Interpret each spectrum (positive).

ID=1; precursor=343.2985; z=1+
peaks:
85.028:0.042 = C4H5O2+
96.087:0.025
126.103:0.031
135.120:0.033
141.088:0.023
196.107:0.039
240.232:1.000 = C15H30NO+
241.237:0.125
Annotation: The ion is C19H39N2O3+. Class: Carboxylic acids and derivatives. RT 2.8 min.

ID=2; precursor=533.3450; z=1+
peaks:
74.098:0.026
98.984:1.000 = H4O4P+
155.047:0.278 = C4H12O4P+
179.140:0.030
185.114:0.028
211.110:0.228
212.110:0.025
267.173:0.288
Annotation: The ion is C24H55O8P2+. Class: Organic phosphoric acids and derivatives. RT 3.1 min.
Ranked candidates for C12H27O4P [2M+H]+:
  0.30 Tributyl phosphate, CCCCOP(=O)(OCCCC)OCCCC
  0.70 none of these

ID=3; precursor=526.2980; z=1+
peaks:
67.053:0.122 = C5H7+
71.086:0.091 = C5H11+
79.052:0.138
81.071:0.067
89.062:0.242
91.053:0.176 = C7H7+
93.071:0.087 = C7H9+
95.086:0.053 = C7H11+
117.068:0.130
119.088:0.087
130.158:0.154 = C8H20N+
135.076:0.095
135.117:0.281 = C10H15+
147.115:0.143
159.118:0.117
177.115:0.162
187.148:0.237 = C14H19+
189.157:0.153
198.906:0.153
227.192:0.109
237.165:0.113 = C18H21+
269.190:0.097 = C19H25O+
385.272:1.000 = C25H37O3+
386.172:0.098 = C18H29NO6P+
386.275:0.190
Annotation: Lipid: LPE 22:6 (C27H44NO7P, [M+H]+). RT 3.3 min.

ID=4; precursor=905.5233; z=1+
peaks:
86.094:0.055
233.964:0.034
251.164:0.024
283.019:0.692 = C6H13NaO9P+
493.354:0.054
559.361:0.027
623.492:0.058
645.483:0.168
659.068:0.038
663.498:0.084
664.489:0.043
678.379:0.094
679.500:0.018
743.471:0.037
905.514:1.000 = precursor
Annotation: Lipid PI 38:6 (C47H79O13P, [M+Na]+); chains and positions are not fixed. RT 5.5 min.

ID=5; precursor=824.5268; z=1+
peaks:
69.070:0.146 = C5H9+
86.097:0.095 = C5H12N+
146.979:0.100
251.199:0.055
284.048:0.046
370.918:0.017
437.206:0.037
513.277:0.048 = C30H42O5P+
641.452:0.337
642.458:0.073
647.501:0.033
660.137:0.027
688.015:0.027
765.448:0.273 = C43H67NaO8P+ loss of C3H9N
766.448:0.170
806.573:0.043
824.517:1.000 = precursor
Annotation: C46H76NNaO8P+; most likely C46H76NO8P as [M+Na]+. No structure assigned. Class: Glycerophospholipids. RT 5.6 min.

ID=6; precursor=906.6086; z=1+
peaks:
86.094:0.043
136.089:0.031
184.072:1.000 = C5H15NO4P+
185.128:0.071
229.122:0.045 = C15H17O2+
418.250:0.027
492.817:0.090
622.477:0.022
629.554:0.061
751.347:0.041
779.526:0.074
794.533:0.055
802.540:0.028
803.532:0.056
808.531:0.036
828.542:0.083
846.511:0.039
888.656:0.034
903.423:0.083
906.599:0.675 = precursor
Annotation: Level 3: PC 46:12 | C54H84NO8P | [M+H]+. RT 6.1 min.

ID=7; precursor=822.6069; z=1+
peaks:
102.067:0.031
184.072:1.000 = C5H15NO4P+
185.077:0.118
477.998:0.042
693.307:0.021
745.470:0.057
782.477:0.071
803.529:0.023
804.548:0.020
822.600:0.332 = precursor
Annotation: The ion is C47H85NO8P+. RT 6.1 min.

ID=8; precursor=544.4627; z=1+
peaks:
71.086:0.025
81.071:0.155 = C6H9+
85.101:0.063 = C6H13+
95.086:0.112 = C7H11+
127.110:0.122
156.144:0.098
327.225:0.050
327.260:0.049
355.285:1.000 = C21H39O4+
356.284:0.130
383.316:0.571 = C23H43O4+
384.314:0.060
Annotation: C31H62NO6+; most likely C31H58O6 as [M+NH4]+. No structure assigned. Class: Glycerolipids. RT 6.2 min.

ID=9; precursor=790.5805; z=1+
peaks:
60.078:0.031
83.085:0.022
86.097:0.094 = C5H12N+
184.073:1.000 = C5H15NO4P+
282.053:0.025
495.809:0.034
542.487:0.022
605.547:0.088 = C39H73O4+
649.518:0.161
695.459:0.038
726.561:0.036
754.533:0.122 = C46H75O6P+•
790.573:0.367 = precursor
Annotation: [M+H]+ of PC O-38:7, C46H80NO7P (rule-based lipid annotation). Sum composition; the individual chains are not resolved. RT 6.2 min.

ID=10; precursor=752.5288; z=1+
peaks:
146.979:0.069
167.066:0.094
184.073:0.948 = C5H15NO4P+
189.166:0.095
277.217:0.104 = C18H29O2+
313.274:0.030
327.290:0.214 = C20H39O3+
329.261:0.021
400.984:0.055
500.287:0.045
611.503:1.000 = C40H67O4+
612.504:0.189
727.574:0.033
Annotation: The ion is C42H75NO8P+. Class: Glycerophospholipids. RT 6.3 min.

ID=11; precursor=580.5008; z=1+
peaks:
85.103:0.201
95.083:0.613
97.102:0.161 = C7H13+
149.136:0.051
161.130:0.112
163.111:0.434 = C11H15O+
165.090:0.191 = C10H13O2+
175.114:0.228
177.126:0.130
229.157:0.679
257.152:0.187 = C17H21O2+
275.163:1.000 = C17H23O3+
283.175:0.130
283.228:0.162 = C17H31O3+
285.241:0.855 = C17H33O3+
293.175:0.537 = C17H25O4+
309.235:0.132
311.253:0.478
335.259:0.224 = C21H35O3+
336.274:0.152 = C17H38NO5+
337.269:0.187
430.082:0.057
479.391:0.278
517.463:0.779 = C34H61O3+ loss of CH5NO2
545.456:0.288 = C35H61O4+ loss of H2O + NH3
545.766:0.233
Annotation: [M+NH4]+ of DG 14:0_18:3, C35H62O5 (rule-based lipid annotation). RT 6.3 min.

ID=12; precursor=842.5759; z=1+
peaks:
86.096:0.054 = C5H12N+
127.073:0.015
146.982:0.015 = C2H5NaO4P+
163.111:0.008
184.072:0.076
297.256:0.011
513.241:0.009
637.521:0.010
659.501:0.194
660.503:0.051
705.218:0.009
725.418:0.012
771.490:0.010
780.545:0.009
781.541:0.019
783.492:0.367 = C44H73NaO8P+ loss of C3H9N
784.495:0.077
784.585:0.091
785.510:0.009
785.592:0.030
823.399:0.009
830.562:0.023
832.569:0.012
842.567:1.000 = precursor
Annotation: C47H82NNaO8P+; most likely C47H82NO8P as [M+Na]+. No structure assigned. Class: Glycerophospholipids. RT 6.3 min.

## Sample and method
MS platform: 6560 Q-TOF LC/MS
Study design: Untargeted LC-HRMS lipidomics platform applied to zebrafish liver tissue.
Run type: pooled QC
Project: Lipidomics of zebrafish liver tissues
